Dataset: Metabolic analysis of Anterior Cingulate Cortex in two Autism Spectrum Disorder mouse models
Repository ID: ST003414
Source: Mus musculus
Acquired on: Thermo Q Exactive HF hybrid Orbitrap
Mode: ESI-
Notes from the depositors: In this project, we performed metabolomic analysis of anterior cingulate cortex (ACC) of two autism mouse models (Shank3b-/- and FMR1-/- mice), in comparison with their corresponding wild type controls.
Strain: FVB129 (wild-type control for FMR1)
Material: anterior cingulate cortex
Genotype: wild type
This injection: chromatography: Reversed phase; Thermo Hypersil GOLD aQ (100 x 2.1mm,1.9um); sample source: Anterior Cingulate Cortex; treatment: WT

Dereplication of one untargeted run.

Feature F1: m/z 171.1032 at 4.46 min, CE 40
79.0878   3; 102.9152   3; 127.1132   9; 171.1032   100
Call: Composition C9H15O3-; not identified further.
Peaks: 171.1032 C9H15O3- precursor | 127.1132 C8H15O- loss of CO2

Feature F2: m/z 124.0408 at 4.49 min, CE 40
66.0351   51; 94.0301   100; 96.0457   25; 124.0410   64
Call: Composition C6H6NO2-; not identified further. Class: Organooxygen compounds.
Peaks: 124.0410 C6H6NO2- precursor | 96.0457 C5H6NO- loss of CO | 94.0301 C5H4NO- loss of CH2O | 66.0351 C4H4N- loss of C2H2O2

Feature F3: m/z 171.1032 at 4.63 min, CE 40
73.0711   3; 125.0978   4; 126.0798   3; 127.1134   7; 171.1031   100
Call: Composition C9H15O3-; not identified further.
Peaks: 171.1031 C9H15O3- precursor | 127.1134 C8H15O- loss of CO2 | 125.0978 C8H13O- loss of CH2O2

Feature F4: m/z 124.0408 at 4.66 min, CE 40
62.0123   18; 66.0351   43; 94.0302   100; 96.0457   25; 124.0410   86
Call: Composition C6H6NO2-; not identified further. Class: Organooxygen compounds.
Peaks: 124.0410 C6H6NO2- precursor | 96.0457 C5H6NO- loss of CO | 94.0302 C5H4NO- loss of CH2O | 66.0351 C4H4N- loss of C2H2O2

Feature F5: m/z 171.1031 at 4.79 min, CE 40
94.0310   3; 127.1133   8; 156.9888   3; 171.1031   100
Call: Composition C9H15O3-; not identified further.
Peaks: 171.1031 C9H15O3- precursor | 127.1133 C8H15O- loss of CO2

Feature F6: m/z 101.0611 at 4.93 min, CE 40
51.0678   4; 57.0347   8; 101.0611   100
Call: C5H9O2-; most likely C5H10O2 as [M-H]-. No structure assigned.
Candidates for C5H10O2 [M-H]-, with the chance of each: isovalerate, CC(C)CC(=O)O: 6% | 2-methylbutanoate, CCC(C)C(=O)O: 3% | Pivalic acid, CC(C)(C)C(=O)O: 3% | not listed: 88%
Peaks: 101.0611 C5H9O2- precursor | 57.0347 C3H5O- loss of C2H4O

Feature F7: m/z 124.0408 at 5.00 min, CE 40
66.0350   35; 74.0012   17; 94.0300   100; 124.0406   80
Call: Composition C6H6NO2-; not identified further.
Peaks: 124.0406 C6H6NO2- precursor | 94.0300 C5H4NO- loss of CH2O | 66.0350 C4H4N- loss of C2H2O2

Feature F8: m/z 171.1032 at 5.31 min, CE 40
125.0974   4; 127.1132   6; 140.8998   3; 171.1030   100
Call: Composition C9H15O3-; not identified further.
Peaks: 171.1030 C9H15O3- precursor | 127.1132 C8H15O- loss of CO2 | 125.0974 C8H13O- loss of CH2O2

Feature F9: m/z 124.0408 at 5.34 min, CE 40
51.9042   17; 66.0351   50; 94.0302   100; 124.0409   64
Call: Composition C6H6NO2-; not identified further.
Peaks: 124.0409 C6H6NO2- precursor | 94.0302 C5H4NO- loss of CH2O | 66.0351 C4H4N- loss of C2H2O2

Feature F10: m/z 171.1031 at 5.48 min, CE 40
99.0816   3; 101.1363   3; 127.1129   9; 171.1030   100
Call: Composition C9H15O3-; not identified further.
Peaks: 171.1030 C9H15O3- precursor | 127.1129 C8H15O- loss of CO2 | 99.0816 C6H11O- loss of C3H4O2

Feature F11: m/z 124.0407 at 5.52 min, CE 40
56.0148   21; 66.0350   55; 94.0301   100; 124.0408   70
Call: Composition C6H6NO2-; not identified further. Class: Organooxygen compounds.
Peaks: 124.0408 C6H6NO2- precursor | 94.0301 C5H4NO- loss of CH2O | 66.0350 C4H4N- loss of C2H2O2 | 56.0148 C2H2NO- loss of C4H4O

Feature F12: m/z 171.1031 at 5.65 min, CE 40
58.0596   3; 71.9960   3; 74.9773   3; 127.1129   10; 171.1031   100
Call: Composition C9H15O3-; not identified further.
Peaks: 171.1031 C9H15O3- precursor | 127.1129 C8H15O- loss of CO2

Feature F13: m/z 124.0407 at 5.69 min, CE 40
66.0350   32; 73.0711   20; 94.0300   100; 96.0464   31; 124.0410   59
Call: Composition C6H6NO2-; not identified further. Class: Organooxygen compounds.
Peaks: 124.0410 C6H6NO2- precursor | 96.0464 C5H6NO- loss of CO | 94.0300 C5H4NO- loss of CH2O | 66.0350 C4H4N- loss of C2H2O2

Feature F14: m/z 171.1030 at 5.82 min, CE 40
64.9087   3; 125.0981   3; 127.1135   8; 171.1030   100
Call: Composition C9H15O3-; not identified further.
Peaks: 171.1030 C9H15O3- precursor | 127.1135 C8H15O- loss of CO2 | 125.0981 C8H13O- loss of CH2O2

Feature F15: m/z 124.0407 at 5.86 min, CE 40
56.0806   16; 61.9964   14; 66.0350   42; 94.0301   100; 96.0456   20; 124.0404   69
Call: Composition C6H6NO2-; not identified further.
Peaks: 124.0404 C6H6NO2- precursor | 96.0456 C5H6NO- loss of CO | 94.0301 C5H4NO- loss of CH2O | 66.0350 C4H4N- loss of C2H2O2

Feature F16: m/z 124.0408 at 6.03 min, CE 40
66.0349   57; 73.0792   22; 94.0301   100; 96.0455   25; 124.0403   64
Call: Composition C6H6NO2-; not identified further. Class: Organooxygen compounds.
Peaks: 124.0403 C6H6NO2- precursor | 96.0455 C5H6NO- loss of CO | 94.0301 C5H4NO- loss of CH2O | 66.0349 C4H4N- loss of C2H2O2

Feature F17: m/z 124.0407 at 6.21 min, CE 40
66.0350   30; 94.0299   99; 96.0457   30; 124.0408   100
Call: Composition C6H6NO2-; not identified further. Class: Organooxygen compounds.
Peaks: 124.0408 C6H6NO2- precursor | 96.0457 C5H6NO- loss of CO | 94.0299 C5H4NO- loss of CH2O | 66.0350 C4H4N- loss of C2H2O2

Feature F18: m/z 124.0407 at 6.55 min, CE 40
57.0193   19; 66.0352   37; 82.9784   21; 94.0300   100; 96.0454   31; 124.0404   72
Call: Composition C6H6NO2-; not identified further. Class: Organooxygen compounds.
Peaks: 124.0404 C6H6NO2- precursor | 96.0454 C5H6NO- loss of CO | 94.0300 C5H4NO- loss of CH2O | 66.0352 C4H4N- loss of C2H2O2

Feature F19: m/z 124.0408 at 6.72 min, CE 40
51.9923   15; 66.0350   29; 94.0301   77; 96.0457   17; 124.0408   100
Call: Composition C6H6NO2-; not identified further. Class: Organooxygen compounds.
Peaks: 124.0408 C6H6NO2- precursor | 96.0457 C5H6NO- loss of CO | 94.0301 C5H4NO- loss of CH2O | 66.0350 C4H4N- loss of C2H2O2

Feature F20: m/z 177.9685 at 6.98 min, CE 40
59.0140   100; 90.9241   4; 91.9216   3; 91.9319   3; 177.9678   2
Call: No confident match or formula.

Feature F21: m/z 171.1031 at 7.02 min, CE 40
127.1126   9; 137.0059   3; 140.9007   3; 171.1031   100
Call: Composition C9H15O3-; not identified further.
Peaks: 171.1031 C9H15O3- precursor | 127.1126 C8H15O- loss of CO2

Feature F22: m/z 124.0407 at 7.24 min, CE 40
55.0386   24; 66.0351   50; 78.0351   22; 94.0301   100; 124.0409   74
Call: Composition C6H6NO2-; not identified further.
Peaks: 124.0409 C6H6NO2- precursor | 94.0301 C5H4NO- loss of CH2O | 78.0351 C5H4N- loss of CH2O2 | 66.0351 C4H4N- loss of C2H2O2

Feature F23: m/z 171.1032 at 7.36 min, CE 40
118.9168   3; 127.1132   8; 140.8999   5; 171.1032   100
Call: Composition C9H15O3-; not identified further.
Peaks: 171.1032 C9H15O3- precursor | 127.1132 C8H15O- loss of CO2

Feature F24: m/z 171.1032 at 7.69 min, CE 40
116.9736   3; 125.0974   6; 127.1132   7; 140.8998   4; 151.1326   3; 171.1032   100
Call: Composition C9H15O3-; not identified further.
Peaks: 171.1032 C9H15O3- precursor | 127.1132 C8H15O- loss of CO2 | 125.0974 C8H13O- loss of CH2O2

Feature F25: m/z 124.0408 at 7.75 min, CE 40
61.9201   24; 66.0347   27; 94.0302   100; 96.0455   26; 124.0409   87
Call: Composition C6H6NO2-; not identified further. Class: Organooxygen compounds.
Peaks: 124.0409 C6H6NO2- precursor | 96.0455 C5H6NO- loss of CO | 94.0302 C5H4NO- loss of CH2O | 66.0347 C4H4N- loss of C2H2O2

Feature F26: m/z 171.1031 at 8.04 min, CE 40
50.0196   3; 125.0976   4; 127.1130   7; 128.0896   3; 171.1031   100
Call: Composition C9H15O3-; not identified further.
Peaks: 171.1031 C9H15O3- precursor | 127.1130 C8H15O- loss of CO2 | 125.0976 C8H13O- loss of CH2O2

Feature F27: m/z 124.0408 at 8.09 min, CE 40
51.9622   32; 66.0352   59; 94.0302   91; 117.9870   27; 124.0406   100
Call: Composition C6H6NO2-; not identified further.
Peaks: 124.0406 C6H6NO2- precursor | 94.0302 C5H4NO- loss of CH2O | 66.0352 C4H4N- loss of C2H2O2

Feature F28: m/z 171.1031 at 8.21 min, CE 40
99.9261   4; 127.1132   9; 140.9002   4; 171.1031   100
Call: Composition C9H15O3-; not identified further.
Peaks: 171.1031 C9H15O3- precursor | 127.1132 C8H15O- loss of CO2

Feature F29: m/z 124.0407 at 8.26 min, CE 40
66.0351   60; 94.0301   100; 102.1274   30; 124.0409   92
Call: Composition C6H6NO2-; not identified further.
Peaks: 124.0409 C6H6NO2- precursor | 94.0301 C5H4NO- loss of CH2O | 66.0351 C4H4N- loss of C2H2O2

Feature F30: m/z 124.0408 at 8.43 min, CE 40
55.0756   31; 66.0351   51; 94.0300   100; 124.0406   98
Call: Composition C6H6NO2-; not identified further. Class: Organooxygen compounds.
Peaks: 124.0406 C6H6NO2- precursor | 94.0300 C5H4NO- loss of CH2O | 66.0351 C4H4N- loss of C2H2O2

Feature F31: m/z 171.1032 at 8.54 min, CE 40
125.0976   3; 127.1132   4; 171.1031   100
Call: Composition C9H15O3-; not identified further.
Peaks: 171.1031 C9H15O3- precursor | 127.1132 C8H15O- loss of CO2 | 125.0976 C8H13O- loss of CH2O2

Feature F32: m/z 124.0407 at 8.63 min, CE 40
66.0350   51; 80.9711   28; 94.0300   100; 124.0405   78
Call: Composition C6H6NO2-; not identified further.
Peaks: 124.0405 C6H6NO2- precursor | 94.0300 C5H4NO- loss of CH2O | 66.0350 C4H4N- loss of C2H2O2

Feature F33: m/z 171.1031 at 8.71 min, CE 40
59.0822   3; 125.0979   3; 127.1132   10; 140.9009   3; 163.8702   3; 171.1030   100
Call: Composition C9H15O3-; not identified further.
Peaks: 171.1030 C9H15O3- precursor | 127.1132 C8H15O- loss of CO2 | 125.0979 C8H13O- loss of CH2O2

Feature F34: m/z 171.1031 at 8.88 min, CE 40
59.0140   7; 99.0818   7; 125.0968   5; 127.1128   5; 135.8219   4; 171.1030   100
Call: Composition C9H15O3-; not identified further.
Peaks: 171.1030 C9H15O3- precursor | 127.1128 C8H15O- loss of CO2 | 125.0968 C8H13O- loss of CH2O2 | 99.0818 C6H11O- loss of C3H4O2 | 59.0140 C2H3O2- loss of C7H12O

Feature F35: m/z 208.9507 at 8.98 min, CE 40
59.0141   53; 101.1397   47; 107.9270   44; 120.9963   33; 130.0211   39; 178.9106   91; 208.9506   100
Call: Not annotated.

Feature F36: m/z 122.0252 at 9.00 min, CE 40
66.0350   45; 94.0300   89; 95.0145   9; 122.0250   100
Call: C6H4NO2-; most likely C6H5NO2 as [M-H]-. No structure assigned.
Peaks: 122.0250 C6H4NO2- precursor | 95.0145 C5H3O2- loss of HCN | 94.0300 C5H4NO- loss of CO | 66.0350 C4H4N- loss of C2O2

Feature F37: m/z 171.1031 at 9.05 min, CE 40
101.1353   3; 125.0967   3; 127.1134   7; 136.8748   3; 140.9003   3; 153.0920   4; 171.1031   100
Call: Composition C9H15O3-; not identified further.
Peaks: 171.1031 C9H15O3- precursor | 153.0920 C9H13O2- loss of H2O | 127.1134 C8H15O- loss of CO2 | 125.0967 C8H13O- loss of CH2O2

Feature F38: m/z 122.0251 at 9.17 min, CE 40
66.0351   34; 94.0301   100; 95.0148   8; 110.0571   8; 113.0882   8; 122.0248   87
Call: C6H4NO2-; most likely C6H5NO2 as [M-H]-. No structure assigned.
Candidates for C6H5NO2 [M-H]-, with the chance of each: 3-Hydroxyisonicotinaldehyde, O=Cc1ccncc1O: 6% | 4-oxo-1H-pyridine-2-carbaldehyde, O=Cc1cc(=O)cc[nH]1: 4% | not listed: 90%
Peaks: 122.0248 C6H4NO2- precursor | 95.0148 C5H3O2- loss of HCN | 94.0301 C5H4NO- loss of CO | 66.0351 C4H4N- loss of C2O2
